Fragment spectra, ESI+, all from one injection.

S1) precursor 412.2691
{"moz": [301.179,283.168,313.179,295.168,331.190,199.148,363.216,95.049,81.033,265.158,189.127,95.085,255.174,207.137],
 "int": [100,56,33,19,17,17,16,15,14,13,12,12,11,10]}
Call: C22H38NO6+; most likely C22H34O6 as [M+NH4]+. No structure assigned. (p = 0.99). tR 8.7 min.
Peak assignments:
  m/z 81.033 C5H5O+
  m/z 95.049 C6H7O+
  m/z 95.085 C7H11+
  m/z 189.127 C13H17O+
  m/z 199.148 C15H19+
  m/z 207.137 C13H19O2+
  m/z 265.158 C19H21O+
  m/z 283.168 C19H23O2+
  m/z 295.168 C20H23O2+
  m/z 301.179 C19H25O3+
  m/z 313.179 C20H25O3+
  m/z 331.190 C20H27O4+
  m/z 363.216 C21H31O5+

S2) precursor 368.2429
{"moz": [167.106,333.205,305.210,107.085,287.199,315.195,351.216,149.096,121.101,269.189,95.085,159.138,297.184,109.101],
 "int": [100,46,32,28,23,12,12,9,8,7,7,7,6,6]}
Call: The ion is C20H34NO5+. (p = 1.00). tR 8.9 min.
Peak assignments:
  m/z 95.085 C7H11+
  m/z 107.085 C8H11+
  m/z 109.101 C8H13+
  m/z 149.096 C10H13O+
  m/z 159.138 C9H19O2+
  m/z 167.106 C10H15O2+
  m/z 269.189 C19H25O+
  m/z 287.199 C19H27O2+
  m/z 297.184 C20H25O2+
  m/z 305.210 C19H29O3+
  m/z 315.195 C20H27O3+
  m/z 333.205 C20H29O4+
  m/z 351.216 C20H31O5+

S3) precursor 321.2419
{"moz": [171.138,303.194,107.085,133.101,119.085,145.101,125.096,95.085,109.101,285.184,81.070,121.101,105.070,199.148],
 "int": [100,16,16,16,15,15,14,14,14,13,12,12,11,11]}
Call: The ion is C20H33O3+. (p = 1.00). tR 8.7 min.
Peak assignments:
  m/z 81.070 C6H9+
  m/z 95.085 C7H11+
  m/z 105.070 C8H9+
  m/z 107.085 C8H11+
  m/z 109.101 C8H13+
  m/z 119.085 C9H11+
  m/z 125.096 C8H13O+
  m/z 171.138 C10H19O2+

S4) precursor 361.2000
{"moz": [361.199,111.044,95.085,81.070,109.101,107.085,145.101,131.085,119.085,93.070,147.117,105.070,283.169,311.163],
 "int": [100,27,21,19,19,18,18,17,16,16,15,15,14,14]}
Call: The ion is C21H29O5+. (p = 1.00). tR 8.6 min.
Peak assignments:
  m/z 81.070 C6H9+
  m/z 93.070 C7H9+
  m/z 95.085 C7H11+
  m/z 105.070 C8H9+
  m/z 107.085 C8H11+
  m/z 109.101 C8H13+
  m/z 111.044 C6H7O2+
  m/z 119.085 C9H11+
  m/z 131.085 C10H11+
  m/z 147.117 C11H15+
  m/z 283.169 C19H23O2+
  m/z 311.163 C20H23O3+
  m/z 361.199 precursor

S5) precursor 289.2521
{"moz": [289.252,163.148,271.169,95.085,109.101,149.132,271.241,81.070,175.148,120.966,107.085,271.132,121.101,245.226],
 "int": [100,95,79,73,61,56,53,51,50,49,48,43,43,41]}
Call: The ion is C20H33O+. (p = 1.00). tR 9.0 min.
Peak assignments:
  m/z 81.070 C6H9+
  m/z 95.085 C7H11+
  m/z 107.085 C8H11+
  m/z 109.101 C8H13+
  m/z 149.132 C11H17+
  m/z 163.148 C12H19+
  m/z 175.148 C13H19+
  m/z 245.226 C18H29+
  m/z 271.241 C20H31+
  m/z 289.252 precursor

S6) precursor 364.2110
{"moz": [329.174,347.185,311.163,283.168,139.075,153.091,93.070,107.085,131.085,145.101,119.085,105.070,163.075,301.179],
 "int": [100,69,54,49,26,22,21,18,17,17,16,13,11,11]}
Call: C20H30NO5+; most likely C20H26O5 as [M+NH4]+. No structure assigned. (p = 0.98). tR 8.6 min.
Peak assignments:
  m/z 93.070 C7H9+
  m/z 105.070 C8H9+
  m/z 107.085 C8H11+
  m/z 119.085 C9H11+
  m/z 131.085 C10H11+
  m/z 139.075 C8H11O2+
  m/z 153.091 C9H13O2+
  m/z 163.075 C10H11O2+
  m/z 283.168 C19H23O2+
  m/z 301.179 C19H25O3+
  m/z 311.163 C20H23O3+
  m/z 329.174 C20H25O4+
  m/z 347.185 C20H27O5+

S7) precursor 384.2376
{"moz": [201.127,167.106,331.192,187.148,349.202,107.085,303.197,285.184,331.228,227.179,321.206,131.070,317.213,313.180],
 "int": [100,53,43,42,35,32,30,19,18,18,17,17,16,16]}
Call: C20H34NO6+; most likely C20H30O6 as [M+NH4]+. No structure assigned. (p = 0.94). tR 8.6 min.
Peak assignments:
  m/z 107.085 C8H11+
  m/z 131.070 C6H11O3+
  m/z 167.106 C10H15O2+
  m/z 187.148 C14H19+
  m/z 201.127 C14H17O+
  m/z 227.179 C17H23+
  m/z 285.184 C19H25O2+
  m/z 321.206 C19H29O4+

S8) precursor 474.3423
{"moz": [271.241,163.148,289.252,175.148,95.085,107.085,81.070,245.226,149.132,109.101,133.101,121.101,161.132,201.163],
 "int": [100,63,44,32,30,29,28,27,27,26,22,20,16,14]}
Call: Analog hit: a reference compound | C=C1C(OC2OCC(O)C(O)C2O)CC2C(C)(C)C(O)CCC2(C)C1CCC(C)=CCO | [M+NH4]+ | delta +2.0157 | +H2. Likely C25H44O7, observed as [M+NH4]+. Treat the relationship as a lead only. tR 9.0 min.
Peak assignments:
  m/z 81.070 C6H9+
  m/z 95.085 C7H11+
  m/z 107.085 C8H11+
  m/z 109.101 C8H13+
  m/z 149.132 C11H17+
  m/z 161.132 C12H17+
  m/z 163.148 C12H19+
  m/z 175.148 C13H19+
  m/z 201.163 C15H21+

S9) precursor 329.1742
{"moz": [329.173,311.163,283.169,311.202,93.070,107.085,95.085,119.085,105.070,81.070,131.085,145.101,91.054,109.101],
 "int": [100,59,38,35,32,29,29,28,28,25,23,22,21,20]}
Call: The ion is C20H25O4+. (p = 1.00) Co-elutes with S6, which gives this ion as a fragment: possibly formed in the source. tR 8.6 min.
Peak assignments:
  m/z 81.070 C6H9+
  m/z 91.054 C7H7+
  m/z 93.070 C7H9+
  m/z 95.085 C7H11+
  m/z 105.070 C8H9+
  m/z 107.085 C8H11+
  m/z 109.101 C8H13+
  m/z 119.085 C9H11+
  m/z 131.085 C10H11+
  m/z 283.169 C19H23O2+
  m/z 311.163 C20H23O3+
  m/z 329.173 precursor

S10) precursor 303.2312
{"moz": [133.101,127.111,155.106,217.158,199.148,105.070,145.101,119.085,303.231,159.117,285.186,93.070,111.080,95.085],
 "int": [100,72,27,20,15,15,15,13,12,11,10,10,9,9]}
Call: The ion is C20H31O2+. (p = 1.00). tR 9.0 min.
Peak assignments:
  m/z 93.070 C7H9+
  m/z 95.085 C7H11+
  m/z 105.070 C8H9+
  m/z 111.080 C7H11O+
  m/z 119.085 C9H11+
  m/z 127.111 C8H15O+
  m/z 155.106 C9H15O2+
  m/z 199.148 C15H19+
  m/z 217.158 C15H21O+
  m/z 303.231 precursor

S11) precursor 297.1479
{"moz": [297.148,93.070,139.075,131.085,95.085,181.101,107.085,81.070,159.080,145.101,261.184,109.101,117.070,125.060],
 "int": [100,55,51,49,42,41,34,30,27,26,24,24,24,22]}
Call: The ion is C19H21O3+. Possibly formed in the source. (p = 0.96). tR 8.9 min.
Peak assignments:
  m/z 81.070 C6H9+
  m/z 93.070 C7H9+
  m/z 95.085 C7H11+
  m/z 107.085 C8H11+
  m/z 109.101 C8H13+
  m/z 117.070 C9H9+
  m/z 125.060 C7H9O2+
  m/z 131.085 C10H11+
  m/z 139.075 C8H11O2+
  m/z 159.080 C11H11O+
  m/z 181.101 C14H13+
  m/z 297.148 precursor

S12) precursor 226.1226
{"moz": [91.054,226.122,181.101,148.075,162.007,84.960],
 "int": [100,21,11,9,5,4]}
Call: The ion is C15H16NO+. (p = 1.00). tR 9.0 min.
Peak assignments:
  m/z 91.054 C7H7+
  m/z 148.075 C9H10NO+
  m/z 181.101 C14H13+
  m/z 226.122 precursor

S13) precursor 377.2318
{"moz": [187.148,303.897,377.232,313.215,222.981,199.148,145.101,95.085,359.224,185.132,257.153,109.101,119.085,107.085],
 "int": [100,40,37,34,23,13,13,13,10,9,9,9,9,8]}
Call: The ion is C22H33O5+. (p = 1.00). tR 8.8 min.
Peak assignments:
  m/z 95.085 C7H11+
  m/z 107.085 C8H11+
  m/z 109.101 C8H13+
  m/z 119.085 C9H11+
  m/z 185.132 C14H17+
  m/z 187.148 C14H19+
  m/z 199.148 C15H19+
  m/z 257.153 C17H21O2+
  m/z 313.215 C21H29O2+
  m/z 377.232 precursor

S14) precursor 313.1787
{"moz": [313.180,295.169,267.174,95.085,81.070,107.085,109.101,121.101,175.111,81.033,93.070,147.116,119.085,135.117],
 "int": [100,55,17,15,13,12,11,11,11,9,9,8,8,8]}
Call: Level 3: related to the [M+H]+ ion of 1-Naphthalenecarboxylic acid, 5-[2-(3-furanyl)ethyl]decahydro-1,4a-dimethyl-6-methylene-, (1S,4aS,5R)-, C=C1CCC2C(C)(C(=O)O)CCCC2(C)C1CCc1ccoc1, with -H4 (-4.0313 Da). Formula C20H24O3, [M+H]+. Treat the relationship as a lead only. tR 8.6 min.
Peak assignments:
  m/z 81.033 C5H5O+
  m/z 81.070 C6H9+
  m/z 93.070 C7H9+
  m/z 95.085 C7H11+
  m/z 107.085 C8H11+
  m/z 109.101 C8H13+
  m/z 119.085 C9H11+
  m/z 135.117 C10H15+
  m/z 147.116 C11H15+
  m/z 267.174 C19H23O+
  m/z 295.169 C20H23O2+
  m/z 313.180 precursor

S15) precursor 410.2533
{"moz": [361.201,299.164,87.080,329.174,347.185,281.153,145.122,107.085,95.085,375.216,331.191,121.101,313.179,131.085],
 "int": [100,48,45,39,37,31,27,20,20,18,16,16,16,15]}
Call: The ion is C22H36NO6+. (p = 0.99). tR 8.9 min.
Peak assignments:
  m/z 87.080 C5H11O+
  m/z 95.085 C7H11+
  m/z 107.085 C8H11+
  m/z 131.085 C10H11+
  m/z 145.122 C8H17O2+
  m/z 281.153 C19H21O2+
  m/z 299.164 C19H23O3+
  m/z 313.179 C20H25O3+
  m/z 329.174 C20H25O4+
  m/z 331.191 C20H27O4+
  m/z 347.185 C20H27O5+
  m/z 361.201 C21H29O5+
  m/z 375.216 C22H31O5+

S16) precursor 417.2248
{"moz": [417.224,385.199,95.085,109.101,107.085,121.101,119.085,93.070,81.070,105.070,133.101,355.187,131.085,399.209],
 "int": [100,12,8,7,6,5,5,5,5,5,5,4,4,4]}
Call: C22H34NaO6+; most likely C22H34O6 as [M+Na]+. No structure assigned. (p = 0.90). tR 8.8 min.
Peak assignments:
  m/z 81.070 C6H9+
  m/z 93.070 C7H9+
  m/z 95.085 C7H11+
  m/z 105.070 C8H9+
  m/z 107.085 C8H11+
  m/z 109.101 C8H13+
  m/z 119.085 C9H11+
  m/z 131.085 C10H11+
  m/z 355.187 C20H28NaO4+
  m/z 385.199 C21H30NaO5+
  m/z 417.224 precursor

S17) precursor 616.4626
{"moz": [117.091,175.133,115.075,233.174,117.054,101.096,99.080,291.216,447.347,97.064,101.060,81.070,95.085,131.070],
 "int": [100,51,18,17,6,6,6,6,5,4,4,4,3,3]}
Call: [M+NH4]+ of C30H62O11: PPG (10), CC(O)COC(C)COC(C)COC(C)COC(C)COC(C)COC(C)COC(C)COC(C)COC(C)CO, or an isomer much like it. (p = 0.93). tR 8.9 min.
Candidates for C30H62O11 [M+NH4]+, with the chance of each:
  PPG (10), CC(O)COC(C)COC(C)COC(C)COC(C)COC(C)COC(C)COC(C)COC(C)COC(C)CO, p=0.47
  CC(O)COC(C)COC(C)COC(C)COC(C)COCC(C)OCC(C)OCC(C)OCC(C)OCC(C)O, p=0.10
  none of these, p=0.43
Peak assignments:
  m/z 97.064 C6H9O+
  m/z 99.080 C6H11O+
  m/z 101.096 C6H13O+
  m/z 115.075 C6H11O2+
  m/z 117.054 C5H9O3+
  m/z 117.091 C6H13O2+
  m/z 175.133 C9H19O3+
  m/z 233.174 C12H25O4+
  m/z 291.216 C15H31O5+

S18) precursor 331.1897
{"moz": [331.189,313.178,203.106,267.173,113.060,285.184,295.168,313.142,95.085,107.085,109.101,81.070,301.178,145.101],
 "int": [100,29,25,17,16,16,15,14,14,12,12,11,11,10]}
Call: The ion is C20H27O4+. (p = 0.99). tR 8.6 min.
Peak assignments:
  m/z 81.070 C6H9+
  m/z 95.085 C7H11+
  m/z 107.085 C8H11+
  m/z 109.101 C8H13+
  m/z 113.060 C6H9O2+
  m/z 203.106 C13H15O2+
  m/z 267.173 C19H23O+
  m/z 285.184 C19H25O2+
  m/z 295.168 C20H23O2+
  m/z 301.178 C19H25O3+
  m/z 313.178 C20H25O3+
  m/z 331.189 precursor

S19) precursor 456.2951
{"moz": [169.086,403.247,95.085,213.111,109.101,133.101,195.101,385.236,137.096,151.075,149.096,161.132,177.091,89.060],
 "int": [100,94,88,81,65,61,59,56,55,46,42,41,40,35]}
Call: The ion is C24H42NO7+. (p = 1.00). tR 8.7 min.
Peak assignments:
  m/z 95.085 C7H11+
  m/z 109.101 C8H13+
  m/z 137.096 C9H13O+
  m/z 149.096 C10H13O+
  m/z 151.075 C9H11O2+
  m/z 161.132 C12H17+
  m/z 169.086 C9H13O3+
  m/z 177.091 C11H13O2+
  m/z 195.101 C11H15O3+
  m/z 213.111 C11H17O4+
  m/z 385.236 C24H33O4+
  m/z 403.247 C24H35O5+

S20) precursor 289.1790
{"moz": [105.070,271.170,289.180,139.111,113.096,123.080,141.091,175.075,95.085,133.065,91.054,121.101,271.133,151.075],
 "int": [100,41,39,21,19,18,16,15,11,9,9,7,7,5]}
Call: The ion is C18H25O3+. (p = 0.99). tR 8.7 min.
Peak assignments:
  m/z 91.054 C7H7+
  m/z 95.085 C7H11+
  m/z 105.070 C8H9+
  m/z 113.096 C7H13O+
  m/z 123.080 C8H11O+
  m/z 133.065 C9H9O+
  m/z 139.111 C9H15O+
  m/z 141.091 C8H13O2+
  m/z 151.075 C9H11O2+
  m/z 175.075 C11H11O2+
  m/z 271.170 C18H23O2+
  m/z 289.180 precursor
